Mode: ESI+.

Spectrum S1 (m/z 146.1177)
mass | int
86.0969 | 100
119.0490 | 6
The ion is C7H16NO2+. Likely class: Carboxylic acids and derivatives. RT = 4.7 min Energy setting: 30.
Fragment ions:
  86.0969 C5H12N+ loss of C2H4O2

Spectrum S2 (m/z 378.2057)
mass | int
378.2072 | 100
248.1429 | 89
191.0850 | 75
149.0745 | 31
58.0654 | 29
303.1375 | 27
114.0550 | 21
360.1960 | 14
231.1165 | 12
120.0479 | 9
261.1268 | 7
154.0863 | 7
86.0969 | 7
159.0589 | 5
Ion C16H32N3O5S+, likely [M+H]+ of C16H31N3O5S; structure open. Likely class: Carboxylic acids and derivatives. RT = 4.8 min Energy setting: 30.
Fragment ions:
  378.2072 precursor
  360.1960 C16H30N3O4S+ loss of H2O
  303.1375 C13H23N2O4S+ loss of C3H9NO
  261.1268 C11H21N2O3S+ loss of C5H11NO2
  248.1429 C10H22N3O2S+ loss of C6H10O3
  231.1165 C10H19N2O2S+ loss of C6H13NO3
  159.0589 C6H11N2OS+
  154.0863 C8H12NO2+
  149.0745 C5H13N2OS+
  120.0479 C4H10NOS+
  114.0550 C5H8NO2+
  86.0969 C5H12N+
  58.0654 C3H8N+

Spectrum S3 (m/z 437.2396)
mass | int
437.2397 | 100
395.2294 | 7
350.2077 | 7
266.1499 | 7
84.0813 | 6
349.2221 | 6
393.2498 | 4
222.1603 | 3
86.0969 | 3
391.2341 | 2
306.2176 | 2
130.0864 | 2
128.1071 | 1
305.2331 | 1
The ion is C21H33N4O6+. Likely class: Carboxylic acids and derivatives. RT = 4.8 min Energy setting: 30.
Fragment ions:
  437.2397 precursor
  395.2294 C19H31N4O5+ loss of C2H2O
  393.2498 C20H33N4O4+ loss of CO2
  391.2341 C20H31N4O4+ loss of CH2O2
  350.2077 C18H28N3O4+ loss of C3H5NO2
  306.2176 C17H28N3O2+ loss of C4H5NO4
  266.1499 C13H20N3O3+ loss of C8H13NO3
  222.1603 C12H20N3O+
  130.0864 C6H12NO2+
  128.1071 C7H14NO+
  86.0969 C5H12N+
  84.0813 C5H10N+

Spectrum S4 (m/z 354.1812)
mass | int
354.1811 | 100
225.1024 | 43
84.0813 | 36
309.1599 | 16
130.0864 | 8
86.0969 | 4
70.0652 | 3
Formula C20H23N3O3 ([M+H]+), rings plus double bonds: 11. No structure assigned. RT = 4.8 min Energy setting: 30.
Fragment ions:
  354.1811 precursor
  309.1599 C19H21N2O2+ loss of CH3NO
  225.1024 C14H13N2O+ loss of C6H11NO2
  130.0864 C6H12NO2+
  86.0969 C5H12N+
  84.0813 C5H10N+
  70.0652 C4H8N+

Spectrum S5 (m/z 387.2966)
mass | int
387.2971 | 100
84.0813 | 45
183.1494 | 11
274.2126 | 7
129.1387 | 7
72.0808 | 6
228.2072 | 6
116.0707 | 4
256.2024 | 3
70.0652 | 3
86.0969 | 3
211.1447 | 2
Ion C19H39N4O4+, likely [M+H]+ of C19H38N4O4; structure open. RT = 4.7 min Energy setting: 30.
Fragment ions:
  387.2971 precursor
  274.2126 C13H28N3O3+ loss of C6H11NO
  256.2024 C13H26N3O2+ loss of C6H13NO2
  228.2072 C12H26N3O+ loss of C7H13NO3
  211.1447 C11H19N2O2+ loss of C8H20N2O2
  183.1494 C10H19N2O+
  129.1387 C7H17N2+
  116.0707 C5H10NO2+
  86.0969 C5H12N+
  84.0813 C5H10N+
  72.0808 C4H10N+
  70.0652 C4H8N+

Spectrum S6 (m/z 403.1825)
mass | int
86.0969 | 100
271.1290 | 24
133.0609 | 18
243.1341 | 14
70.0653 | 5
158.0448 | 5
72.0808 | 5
Ion C16H27N4O8+, likely [M+H]+ of C16H26N4O8; structure open. Likely class: Polypeptides. RT = 4.8 min Energy setting: 30.
Fragment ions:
  271.1290 C12H19N2O5+ loss of C4H8N2O3
  243.1341 C11H19N2O4+ loss of C5H8N2O4
  158.0448 C6H8NO4+
  133.0609 C4H9N2O3+
  86.0969 C5H12N+
  72.0808 C4H10N+
  70.0653 C4H8N+

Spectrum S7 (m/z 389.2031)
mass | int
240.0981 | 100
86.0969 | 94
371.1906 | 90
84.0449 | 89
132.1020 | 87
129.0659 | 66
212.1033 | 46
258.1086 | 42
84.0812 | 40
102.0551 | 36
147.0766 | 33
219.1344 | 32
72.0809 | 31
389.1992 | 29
Ion C16H29N4O7+, likely [M+H]+ of C16H28N4O7; structure open. RT = 4.8 min Energy setting: 30.
Fragment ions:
  389.1992 precursor
  258.1086 C10H16N3O5+ loss of C6H13NO2
  240.0981 C10H14N3O4+ loss of C6H15NO3
  219.1344 C9H19N2O4+ loss of C7H10N2O3
  212.1033 C9H14N3O3+ loss of C7H15NO4
  147.0766 C5H11N2O3+
  132.1020 C6H14NO2+
  129.0659 C5H9N2O2+
  102.0551 C4H8NO2+
  86.0969 C5H12N+
  84.0812 C5H10N+
  84.0449 C4H6NO+
  72.0809 C4H10N+
Possible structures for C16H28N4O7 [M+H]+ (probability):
  6% Gln-Glu-Ile, CCC(C)C(NC(=O)C(CCC(=O)O)NC(=O)C(N)CCC(N)=O)C(=O)O
  4% Glu-Gln-Ile, CCC(C)C(NC(=O)C(CCC(N)=O)NC(=O)C(N)CCC(=O)O)C(=O)O
  90% none of these

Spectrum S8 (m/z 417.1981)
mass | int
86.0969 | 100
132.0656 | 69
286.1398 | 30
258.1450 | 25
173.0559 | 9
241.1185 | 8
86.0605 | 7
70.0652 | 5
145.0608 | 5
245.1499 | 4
Ion C17H29N4O8+, likely [M+H]+ of C17H28N4O8; structure open. Likely class: Carboxylic acids and derivatives. RT = 4.8 min Energy setting: 30.
Fragment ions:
  286.1398 C12H20N3O5+ loss of C5H9NO3
  258.1450 C11H20N3O4+ loss of C6H9NO4
  245.1499 C11H21N2O4+ loss of C6H8N2O4
  241.1185 C11H17N2O4+ loss of C6H12N2O4
  173.0559 C6H9N2O4+
  145.0608 C5H9N2O3+
  132.0656 C5H10NO3+
  86.0969 C5H12N+
  86.0605 C4H8NO+
  70.0652 C4H8N+
Possible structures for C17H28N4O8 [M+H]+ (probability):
  7% CCC(C)C(NC(=O)C(CC(=O)O)NC(=O)CN)C(=O)N1CC(O)CC1C(=O)O (in silico)
  7% CC(C)CC(NC(=O)CNC(=O)C(N)CC(=O)O)C(=O)N1CC(O)CC1C(=O)O (in silico)
  4% CCC(C)C(NC(=O)CNC(=O)C(N)CC(=O)O)C(=O)N1CC(O)CC1C(=O)O (in silico)
  82% none of these

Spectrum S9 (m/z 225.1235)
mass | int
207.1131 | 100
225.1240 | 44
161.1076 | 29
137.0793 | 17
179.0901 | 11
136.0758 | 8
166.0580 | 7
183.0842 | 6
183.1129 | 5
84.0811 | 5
Formula C11H16N2O3 ([M+H]+), rings plus double bonds: 5. No structure assigned. RT = 4.7 min Energy setting: 30.
Fragment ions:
  225.1240 precursor
  207.1131 C11H15N2O2+ loss of H2O
  183.1129 C9H15N2O2+ loss of C2H2O
  161.1076 C10H13N2+ loss of CH2O2 + H2O
  136.0758 C8H10NO+ loss of C3H7NO2
  84.0811 C5H10N+ loss of C6H7NO3

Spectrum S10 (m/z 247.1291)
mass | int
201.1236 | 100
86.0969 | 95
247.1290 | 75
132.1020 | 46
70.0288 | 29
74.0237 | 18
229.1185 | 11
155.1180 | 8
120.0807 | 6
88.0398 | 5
The ion is C10H19N2O5+. RT = 4.8 min Energy setting: 30.
Fragment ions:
  247.1290 precursor
  229.1185 C10H17N2O4+ loss of H2O
  201.1236 C9H17N2O3+ loss of CH2O2
  155.1180 C8H15N2O+ loss of C2H4O4
  132.1020 C6H14NO2+ loss of C4H5NO3
  120.0807 C8H10N+ loss of C2H9NO5
  88.0398 C3H6NO2+ loss of C7H13NO3
  86.0969 C5H12N+ loss of C5H7NO5
  74.0237 C2H4NO2+ loss of C8H15NO3
  70.0288 C3H4NO+ loss of C7H15NO4

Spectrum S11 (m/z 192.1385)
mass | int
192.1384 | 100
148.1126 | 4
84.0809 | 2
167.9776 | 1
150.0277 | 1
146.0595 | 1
The ion is C12H18NO+. RT = 4.8 min Energy setting: 30.
Fragment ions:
  192.1384 precursor
  148.1126 C10H14N+ loss of C2H4O
  84.0809 C5H10N+ loss of C7H8O

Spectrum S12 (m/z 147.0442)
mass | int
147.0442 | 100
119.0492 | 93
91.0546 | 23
The ion is C9H7O2+. RT = 4.8 min Energy setting: 30.
Fragment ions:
  147.0442 precursor
  119.0492 C8H7O+ loss of CO
  91.0546 C7H7+ loss of C2O2

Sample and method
Instrument: Thermo Q Exactive Orbitrap
Run type: pooled QC
This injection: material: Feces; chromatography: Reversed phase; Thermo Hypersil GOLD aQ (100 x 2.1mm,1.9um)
Title: An anaerobic pathogen operates oxidative metabolism to colonize the inflamed intestine
Repository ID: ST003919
